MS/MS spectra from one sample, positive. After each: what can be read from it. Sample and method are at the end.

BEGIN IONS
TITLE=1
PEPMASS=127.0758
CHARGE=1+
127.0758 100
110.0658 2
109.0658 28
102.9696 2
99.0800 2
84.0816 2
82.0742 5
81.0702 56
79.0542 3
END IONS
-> Ion C7H11O2+, likely [M+H]+ of C7H10O2; structure open. Elutes at 36 s.
Annotated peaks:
  79.0542 C6H7+ (CH4O2 lost)
  81.0702 C6H9+ (CH2O2 lost)
  109.0658 C7H9O+ (H2O lost)
  127.0758 C7H11O2+ precursor
Structure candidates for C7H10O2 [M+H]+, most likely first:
  CC1CC(C)C(=O)C1=O, p=0.30
  1-Cyclohexene-1-carboxylic acid, O=C(O)C1=CCCCC1, p=0.11
  3,4-Dimethyl-1,2-cyclopentanedione, CC1CC(=O)C(=O)C1C, p=0.05
  3-Methyl-1,2-cyclohexanedione, CC1CCCC(=O)C1=O, p=0.05
  3,3-dimethylcyclopentane-1,2-dione, CC1(C)CCC(=O)C1=O, p=0.03
  other, p=0.46

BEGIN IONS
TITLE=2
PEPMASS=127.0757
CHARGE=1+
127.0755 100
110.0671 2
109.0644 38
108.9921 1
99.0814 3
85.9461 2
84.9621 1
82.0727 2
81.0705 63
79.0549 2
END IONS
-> Ion formula C7H11O2+; adduct and structure open. Elutes at 37 s.
Annotated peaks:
  81.0705 C6H9+ (CH2O2 lost)
  99.0814 C6H11O+ (CO lost)
  109.0644 C7H9O+ (H2O lost)
  127.0755 C7H11O2+ precursor

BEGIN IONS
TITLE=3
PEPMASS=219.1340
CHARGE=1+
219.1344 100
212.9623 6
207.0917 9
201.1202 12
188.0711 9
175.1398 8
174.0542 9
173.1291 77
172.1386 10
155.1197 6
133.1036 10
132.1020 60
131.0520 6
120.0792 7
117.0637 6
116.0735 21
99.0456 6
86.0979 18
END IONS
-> Ion C9H19N2O4+, likely [M+H]+ of C9H18N2O4; structure open. Class: Carboxylic acids and derivatives. Elutes at 47 s.
Annotated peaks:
  132.1020 C6H14NO2+ (C3H5NO2 lost)
  173.1291 C8H17N2O2+ (CH2O2 lost)
  219.1344 C9H19N2O4+ precursor
Structure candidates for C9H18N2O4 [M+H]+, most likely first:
  Serylleucine, CC(C)CC(NC(=O)C(N)CO)C(=O)O, p=0.15
  CC(C)CC(NC(=O)C(O)CN)C(=O)O, p=0.14
  other, p=0.71

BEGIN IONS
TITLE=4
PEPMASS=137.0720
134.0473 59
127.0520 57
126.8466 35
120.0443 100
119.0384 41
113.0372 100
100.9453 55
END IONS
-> No confident match or formula. Elutes at 50 s.

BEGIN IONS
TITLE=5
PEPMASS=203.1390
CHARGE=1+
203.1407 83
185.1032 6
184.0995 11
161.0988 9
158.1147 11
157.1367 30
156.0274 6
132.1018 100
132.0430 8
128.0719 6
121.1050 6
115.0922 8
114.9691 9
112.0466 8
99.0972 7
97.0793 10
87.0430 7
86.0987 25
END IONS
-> Ion C9H19N2O3+, likely [M+H]+ of C9H18N2O3; structure open. Class: Carboxylic acids and derivatives. Elutes at 50 s.
Annotated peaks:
  128.0719 C6H10NO2+ (C3H9NO lost)
  132.1018 C6H14NO2+ (C3H5NO lost)
  203.1407 C9H19N2O3+ precursor
Structure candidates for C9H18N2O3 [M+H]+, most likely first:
  Ala-Ile, CCC(C)C(NC(=O)C(C)N)C(=O)O, p=0.30
  Ala-Leu, CC(C)CC(NC(=O)C(C)N)C(=O)O, p=0.27
  other, p=0.43

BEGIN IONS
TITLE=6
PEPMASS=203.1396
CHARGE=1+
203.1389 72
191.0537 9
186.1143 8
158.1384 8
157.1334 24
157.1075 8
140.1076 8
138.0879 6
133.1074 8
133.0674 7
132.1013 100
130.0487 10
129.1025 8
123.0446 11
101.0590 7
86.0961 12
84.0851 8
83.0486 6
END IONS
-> Ion C9H19N2O3+, likely [M+H]+ of C9H18N2O3; structure open. Class: Carboxylic acids and derivatives. Elutes at 53 s.
Annotated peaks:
  83.0486 C5H7O+
  86.0961 C5H12N+
  101.0590 C5H9O2+
  129.1025 C6H13N2O+ (C3H6O2 lost)
  132.1013 C6H14NO2+ (C3H5NO lost)
  140.1076 C8H14NO+ (CH5NO2 lost)
  157.1334 C8H17N2O+ (CH2O2 lost)
  203.1389 C9H19N2O3+ precursor
Structure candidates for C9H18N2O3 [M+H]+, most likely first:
  Ala-Leu, CC(C)CC(NC(=O)C(C)N)C(=O)O, p=0.22
  Ala-Ile, CCC(C)C(NC(=O)C(C)N)C(=O)O, p=0.10
  other, p=0.68

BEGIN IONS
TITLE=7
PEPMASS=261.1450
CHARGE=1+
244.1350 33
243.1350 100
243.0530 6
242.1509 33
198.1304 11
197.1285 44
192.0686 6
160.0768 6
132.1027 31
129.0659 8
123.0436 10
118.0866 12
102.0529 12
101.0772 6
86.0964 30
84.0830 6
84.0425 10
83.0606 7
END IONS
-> Ion C11H21N2O5+, likely [M+H]+ of C11H20N2O5; structure open. Class: Carboxylic acids and derivatives. Elutes at 56 s.
Annotated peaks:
  83.0606 C4H7N2+
  86.0964 C5H12N+
  118.0866 C5H12NO2+
  123.0436 C7H7O2+
  129.0659 C5H9N2O2+
  132.1027 C6H14NO2+
  160.0768 C10H10NO+
  197.1285 C10H17N2O2+ (CH2O2 + H2O lost)
  243.1350 C11H19N2O4+ (H2O lost)
Structure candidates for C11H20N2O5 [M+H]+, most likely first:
  Glu-Leu, CC(C)CC(NC(=O)C(N)CCC(=O)O)C(=O)O, p=0.17
  glutamylisoleucine, CCC(C)C(NC(=O)C(N)CCC(=O)O)C(=O)O, p=0.14
  gamma-Glutamylleucine, CC(C)CC(NC(=O)CCC(N)C(=O)O)C(=O)O, p=0.05
  other, p=0.64

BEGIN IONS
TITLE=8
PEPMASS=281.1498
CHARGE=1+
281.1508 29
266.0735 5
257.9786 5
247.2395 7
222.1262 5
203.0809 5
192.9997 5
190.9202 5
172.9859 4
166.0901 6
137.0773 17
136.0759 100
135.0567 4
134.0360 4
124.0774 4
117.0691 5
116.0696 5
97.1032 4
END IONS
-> Ion C14H21N2O4+, likely [M+H]+ of C14H20N2O4; structure open. Elutes at 75 s.
Annotated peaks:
  136.0759 C8H10NO+
  281.1508 C14H21N2O4+ precursor

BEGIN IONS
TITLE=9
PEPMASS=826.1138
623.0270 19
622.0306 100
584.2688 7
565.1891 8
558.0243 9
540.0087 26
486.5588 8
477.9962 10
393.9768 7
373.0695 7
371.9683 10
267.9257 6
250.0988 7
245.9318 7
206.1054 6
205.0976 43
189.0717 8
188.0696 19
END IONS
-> No confident match or formula. Elutes at 90 s.

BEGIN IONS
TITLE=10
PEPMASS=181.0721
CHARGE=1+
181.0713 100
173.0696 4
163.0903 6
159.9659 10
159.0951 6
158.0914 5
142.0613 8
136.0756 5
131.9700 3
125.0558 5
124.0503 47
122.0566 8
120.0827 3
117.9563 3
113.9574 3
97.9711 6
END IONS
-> Ion C7H9N4O2+, likely [M+H]+ of C7H8N4O2; structure open. Elutes at 99 s.
Annotated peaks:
  124.0503 C5H6N3O+ (C2H3NO lost)
  136.0756 C6H8N4+•
  142.0613 C5H8N3O2+ (C2HN lost)
  181.0713 C7H9N4O2+ precursor
Structure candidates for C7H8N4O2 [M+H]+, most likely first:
  Theophylline, Cn1c(=O)c2[nH]cnc2n(C)c1=O, p=0.33
  Cn1c2ncnc-2c(O)n(C)c1=O, p=0.09
  Paraxanthine, Cn1c(O)nc2ncn(C)c2c1=O, p=0.05
  other, p=0.53

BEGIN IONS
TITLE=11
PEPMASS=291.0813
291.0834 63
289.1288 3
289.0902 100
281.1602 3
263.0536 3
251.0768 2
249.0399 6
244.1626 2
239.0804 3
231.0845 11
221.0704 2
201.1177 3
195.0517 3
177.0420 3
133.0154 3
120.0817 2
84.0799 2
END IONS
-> No annotation. Elutes at 109 s.

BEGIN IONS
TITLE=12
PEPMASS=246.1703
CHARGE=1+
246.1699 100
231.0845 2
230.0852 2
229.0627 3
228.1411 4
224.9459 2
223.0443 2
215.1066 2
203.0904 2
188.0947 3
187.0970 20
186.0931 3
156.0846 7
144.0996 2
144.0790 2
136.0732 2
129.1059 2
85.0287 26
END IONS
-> Ion formula C12H24NO4+; adduct and structure open. Elutes at 120 s.
Annotated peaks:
  85.0287 C4H5O2+
  187.0970 C9H15O4+ (C3H9N lost)
  246.1699 C12H24NO4+ precursor

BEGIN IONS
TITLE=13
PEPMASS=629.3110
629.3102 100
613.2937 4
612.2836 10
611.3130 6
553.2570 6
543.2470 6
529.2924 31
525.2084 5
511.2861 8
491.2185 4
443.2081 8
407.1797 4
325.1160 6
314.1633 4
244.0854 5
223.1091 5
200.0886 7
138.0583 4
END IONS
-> No annotation. Elutes at 126 s.

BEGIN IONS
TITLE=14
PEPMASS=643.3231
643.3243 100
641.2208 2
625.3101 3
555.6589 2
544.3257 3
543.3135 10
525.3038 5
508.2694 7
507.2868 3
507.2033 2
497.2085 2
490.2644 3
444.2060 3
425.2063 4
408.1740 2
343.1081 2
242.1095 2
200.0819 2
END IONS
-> Not annotated. Elutes at 127 s.

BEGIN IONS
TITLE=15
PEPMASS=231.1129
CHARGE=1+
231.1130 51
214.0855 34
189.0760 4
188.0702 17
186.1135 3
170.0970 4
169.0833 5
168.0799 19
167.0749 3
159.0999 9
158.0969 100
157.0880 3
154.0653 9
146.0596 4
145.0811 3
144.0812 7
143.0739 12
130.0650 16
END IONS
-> Putatively Tetrahydroharman-3-carboxylic acid (C13H14N2O2, [M+H]+): CC1NC(C(=O)O)Cc2c1[nH]c1ccccc21. Belongs to Alkaloids and derivatives > Harmala alkaloids. Elutes at 133 s.
Annotated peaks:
  130.0650 C9H8N+ indolylmethyl (quinolinium)
  143.0739 C10H9N+•
  144.0812 C10H10N+ (C3H5NO2 lost)
  146.0596 C9H8NO+ (C4H7NO lost)
  154.0653 C11H8N+ (C2H7NO2 lost)
  158.0969 C11H12N+ (C2H3NO2 lost)
  170.0970 C12H12N+ (CH3NO2 lost)
  188.0702 C11H10NO2+ (C2H5N lost)
  231.1130 C13H15N2O2+ precursor

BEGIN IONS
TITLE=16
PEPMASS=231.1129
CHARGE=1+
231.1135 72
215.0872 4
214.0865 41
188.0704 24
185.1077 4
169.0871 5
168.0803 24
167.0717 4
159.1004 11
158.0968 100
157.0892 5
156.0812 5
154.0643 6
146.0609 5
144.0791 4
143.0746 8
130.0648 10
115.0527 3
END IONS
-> C13H14N2O2, seen as [M+H]+. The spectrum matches Tetrahydroharman-3-carboxylic acid, CC1NC(C(=O)O)Cc2c1[nH]c1ccccc21 (MSI level 2). (Harmala alkaloids). Elutes at 133 s.
Annotated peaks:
  130.0648 C9H8N+ indolylmethyl (quinolinium)
  146.0609 C9H8NO+ (C4H7NO lost)
  158.0968 C11H12N+ (C2H3NO2 lost)
  168.0803 C12H10N+ (CH5NO2 lost)
  188.0704 C11H10NO2+ (C2H5N lost)
  214.0865 C13H12NO2+ (NH3 lost)
  231.1135 C13H15N2O2+ precursor

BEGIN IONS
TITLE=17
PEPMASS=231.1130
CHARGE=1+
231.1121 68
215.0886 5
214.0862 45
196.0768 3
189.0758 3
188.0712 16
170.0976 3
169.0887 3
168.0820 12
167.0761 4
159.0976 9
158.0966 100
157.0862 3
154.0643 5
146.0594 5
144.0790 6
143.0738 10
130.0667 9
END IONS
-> Tetrahydroharman-3-carboxylic acid, C13H14N2O2, [M+H]+, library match (level 2). SMILES CC1NC(C(=O)O)Cc2c1[nH]c1ccccc21. Belongs to Alkaloids and derivatives / Harmala alkaloids. Elutes at 134 s.
Annotated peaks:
  146.0594 C9H8NO+ (C4H7NO lost)
  158.0966 C11H12N+ (C2H3NO2 lost)
  168.0820 C12H10N+ (CH5NO2 lost)
  170.0976 C12H12N+ (CH3NO2 lost)
  188.0712 C11H10NO2+ (C2H5N lost)
  196.0768 C13H10NO+ (H2O + NH3 lost)
  214.0862 C13H12NO2+ (NH3 lost)
  231.1121 C13H15N2O2+ precursor

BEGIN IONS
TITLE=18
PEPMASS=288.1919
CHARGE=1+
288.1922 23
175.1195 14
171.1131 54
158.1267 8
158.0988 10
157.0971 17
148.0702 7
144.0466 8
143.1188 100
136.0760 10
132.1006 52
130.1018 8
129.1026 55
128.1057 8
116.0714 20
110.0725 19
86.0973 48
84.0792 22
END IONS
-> Ion C13H26N3O4+, likely [M+H]+ of C13H25N3O4; structure open. Elutes at 137 s.
Annotated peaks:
  86.0973 C5H12N+
  116.0714 C5H10NO2+
  129.1026 C6H13N2O+
  136.0760 C8H10NO+
  143.1188 C7H15N2O+
  157.0971 C7H13N2O2+
  171.1131 C8H15N2O2+
  288.1922 C13H26N3O4+ precursor
Structure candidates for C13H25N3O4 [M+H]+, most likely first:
  Gly-Val-Leu, CC(C)CC(NC(=O)C(NC(=O)CN)C(C)C)C(=O)O, p=0.16
  Gly-Leu-Val, CC(C)CC(NC(=O)CN)C(=O)NC(C(=O)O)C(C)C, p=0.11
  Gly-Val-Ile, CCC(C)C(NC(=O)C(NC(=O)CN)C(C)C)C(=O)O, p=0.09
  Gly-Ile-Val, CCC(C)C(NC(=O)CN)C(=O)NC(C(=O)O)C(C)C, p=0.07
  other, p=0.57

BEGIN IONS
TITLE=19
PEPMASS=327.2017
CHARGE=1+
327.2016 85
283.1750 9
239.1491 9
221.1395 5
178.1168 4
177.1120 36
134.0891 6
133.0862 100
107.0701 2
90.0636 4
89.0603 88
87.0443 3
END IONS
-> Ion formula C14H31O8+; adduct and structure open. Class: Organooxygen compounds. Elutes at 140 s.
Annotated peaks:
  89.0603 C4H9O2+
  133.0862 C6H13O3+
  177.1120 C8H17O4+
  221.1395 C10H21O5+
  239.1491 C10H23O6+ (C4H8O2 lost)
  283.1750 C12H27O7+ (C2H4O lost)
  327.2016 C14H31O8+ precursor

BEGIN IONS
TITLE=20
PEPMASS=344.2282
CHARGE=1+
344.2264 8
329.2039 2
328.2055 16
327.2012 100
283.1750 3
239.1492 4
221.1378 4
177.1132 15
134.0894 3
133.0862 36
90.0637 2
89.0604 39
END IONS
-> C14H30O8, seen as [M+NH4]+; assigned to heptaethylene glycol, OCCOCCOCCOCCOCCOCCOCCO. Class: Organooxygen compounds. Elutes at 140 s.
Annotated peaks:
  89.0604 C4H9O2+ (*CCOCCO)
  133.0862 C6H13O3+ (*CCOCCOCCO)
  177.1132 C8H17O4+ (*CCOCCOCCOCCO)
  327.2012 C14H31O8+ (NH3 lost)
  344.2264 C14H34NO8+ precursor
Structure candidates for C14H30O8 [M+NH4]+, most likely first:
  heptaethylene glycol, OCCOCCOCCOCCOCCOCCOCCO, p=0.97
  other, p=0.03

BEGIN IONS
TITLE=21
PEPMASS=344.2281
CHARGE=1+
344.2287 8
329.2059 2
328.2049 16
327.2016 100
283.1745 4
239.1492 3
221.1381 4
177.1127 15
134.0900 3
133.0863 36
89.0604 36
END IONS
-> C14H30O8, seen as [M+NH4]+; assigned to heptaethylene glycol, OCCOCCOCCOCCOCCOCCOCCO. Class: Organooxygen compounds. Elutes at 141 s.
Annotated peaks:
  89.0604 C4H9O2+ (*CCOCCO)
  133.0863 C6H13O3+ (*CCOCCOCCO)
  177.1127 C8H17O4+ (*CCOCCOCCOCCO)
  327.2016 C14H31O8+ (NH3 lost)
  344.2287 C14H34NO8+ precursor
Structure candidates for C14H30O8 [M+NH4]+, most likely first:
  heptaethylene glycol, OCCOCCOCCOCCOCCOCCOCCO, p=0.97
  other, p=0.03

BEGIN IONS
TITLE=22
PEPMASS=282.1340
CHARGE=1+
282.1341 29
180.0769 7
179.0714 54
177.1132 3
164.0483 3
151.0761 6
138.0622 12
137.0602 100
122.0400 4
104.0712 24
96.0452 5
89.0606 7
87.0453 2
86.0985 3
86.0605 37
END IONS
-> Ion C14H20NO5+, likely [M+H]+ of C14H19NO5; structure open. Elutes at 147 s.
Annotated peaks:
  86.0605 C4H8NO+
  89.0606 C4H9O2+
  96.0452 C5H6NO+
  104.0712 C4H10NO2+
  137.0602 C8H9O2+
  151.0761 C9H11O2+
  179.0714 C10H11O3+
  282.1341 C14H20NO5+ precursor
Structure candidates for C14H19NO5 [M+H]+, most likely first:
  COc1cc(CCC(=O)NCCCC(=O)O)ccc1O, p=0.48
  other, p=0.52

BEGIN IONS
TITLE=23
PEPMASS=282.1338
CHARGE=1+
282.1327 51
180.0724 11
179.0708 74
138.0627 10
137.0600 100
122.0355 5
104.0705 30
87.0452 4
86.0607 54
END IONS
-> Ion C14H20NO5+, likely [M+H]+ of C14H19NO5; structure open. Elutes at 148 s.
Annotated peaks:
  86.0607 C4H8NO+
  104.0705 C4H10NO2+
  137.0600 C8H9O2+
  179.0708 C10H11O3+
  282.1327 C14H20NO5+ precursor
Structure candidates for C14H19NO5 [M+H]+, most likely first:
  COc1cc(CCC(=O)NCCCC(=O)O)ccc1O, p=0.48
  other, p=0.52

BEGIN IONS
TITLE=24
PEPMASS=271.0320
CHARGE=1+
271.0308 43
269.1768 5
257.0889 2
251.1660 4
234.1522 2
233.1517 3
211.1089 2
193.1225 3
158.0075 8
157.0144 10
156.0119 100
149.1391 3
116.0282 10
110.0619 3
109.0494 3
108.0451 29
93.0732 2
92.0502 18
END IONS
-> C9H10N4O2S2, seen as [M+H]+; assigned to sulfamethizole, Cc1nnc(NS(=O)(=O)c2ccc(N)cc2)s1. Class: Benzene and substituted derivatives. Elutes at 149 s.
Annotated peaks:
  92.0502 C6H6N+ (*c1ccc(N)cc1)
  108.0451 C6H6NO+
  116.0282 C3H6N3S+
  156.0119 C6H6NO2S+ (*S(=O)(=O)c1ccc(N)cc1)
  271.0308 C9H11N4O2S2+ precursor
Structure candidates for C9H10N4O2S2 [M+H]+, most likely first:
  sulfamethizole, Cc1nnc(NS(=O)(=O)c2ccc(N)cc2)s1, p=0.91
  other, p=0.09

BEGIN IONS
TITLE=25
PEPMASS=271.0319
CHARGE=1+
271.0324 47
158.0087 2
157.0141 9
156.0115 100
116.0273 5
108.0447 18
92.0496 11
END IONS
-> Neutral formula C9H10N4O2S2 ([M+H]+); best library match sulfamethizole, SMILES Cc1nnc(NS(=O)(=O)c2ccc(N)cc2)s1. A positional isomer or stereoisomer could give the same spectrum. Belongs to Benzene and substituted derivatives. Elutes at 150 s.
Annotated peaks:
  92.0496 C6H6N+ (*c1ccc(N)cc1)
  108.0447 C6H6NO+
  116.0273 C3H6N3S+
  156.0115 C6H6NO2S+ (*S(=O)(=O)c1ccc(N)cc1)
  158.0087 C6H8NS2+
  271.0324 C9H11N4O2S2+ precursor

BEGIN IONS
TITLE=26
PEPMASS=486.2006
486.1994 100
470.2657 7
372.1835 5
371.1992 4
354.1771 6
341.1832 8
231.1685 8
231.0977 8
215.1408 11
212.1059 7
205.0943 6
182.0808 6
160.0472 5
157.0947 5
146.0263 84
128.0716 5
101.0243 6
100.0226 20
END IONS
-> No confident match or formula. Elutes at 150 s.

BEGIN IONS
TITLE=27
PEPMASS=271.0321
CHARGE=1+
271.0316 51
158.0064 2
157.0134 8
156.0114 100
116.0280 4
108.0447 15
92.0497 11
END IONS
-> C9H10N4O2S2, seen as [M+H]+. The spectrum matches sulfamethizole, Cc1nnc(NS(=O)(=O)c2ccc(N)cc2)s1 (MSI level 2). Class: Benzene and substituted derivatives. Elutes at 150 s.
Annotated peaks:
  92.0497 C6H6N+ (*c1ccc(N)cc1)
  108.0447 C6H6NO+
  116.0280 C3H6N3S+
  156.0114 C6H6NO2S+ (*S(=O)(=O)c1ccc(N)cc1)
  271.0316 C9H11N4O2S2+ precursor

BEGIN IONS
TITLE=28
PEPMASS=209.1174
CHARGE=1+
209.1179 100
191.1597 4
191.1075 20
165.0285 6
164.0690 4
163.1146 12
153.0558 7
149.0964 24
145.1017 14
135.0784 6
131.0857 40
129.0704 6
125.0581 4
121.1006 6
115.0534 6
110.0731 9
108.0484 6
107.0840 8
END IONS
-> Ion formula C12H17O3+; adduct and structure open. Elutes at 155 s.
Annotated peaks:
  121.1006 C9H13+ (C3H4O3 lost)
  129.0704 C10H9+ (C2H8O3 lost)
  131.0857 C10H11+ (C2H6O3 lost)
  145.1017 C11H13+ (CH2O2 + H2O lost)
  149.0964 C10H13O+ (C2H4O2 lost)
  153.0558 C8H9O3+ (C4H8 lost)
  191.1075 C12H15O2+ (H2O lost)
  209.1179 C12H17O3+ precursor
Structure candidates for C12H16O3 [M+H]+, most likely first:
  Oudenone, CCCC1CCC(=C2C(=O)CCC2=O)O1, p=0.22
  2-[4-oxo-5-[(Z)-pent-2-enyl]cyclopent-2-en-1-yl]acetic acid, CCC=CCC1C(=O)C=CC1CC(=O)O, p=0.04
  other, p=0.74

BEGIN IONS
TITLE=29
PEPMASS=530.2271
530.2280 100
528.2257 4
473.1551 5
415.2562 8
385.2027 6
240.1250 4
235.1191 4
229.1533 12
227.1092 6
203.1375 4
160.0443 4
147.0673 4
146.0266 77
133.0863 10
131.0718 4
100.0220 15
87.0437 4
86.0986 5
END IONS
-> Unassigned. Elutes at 157 s.

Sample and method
Sample origin: Homo sapiens
MS platform: maXis impact HD
Material: stool (fecal swab)
Method: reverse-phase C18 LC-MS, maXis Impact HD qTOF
Extract: 90% ethanol-water
Study: American Gut Phase 1 - Metabolomics
Tags: human, stool, fecal, metabolome
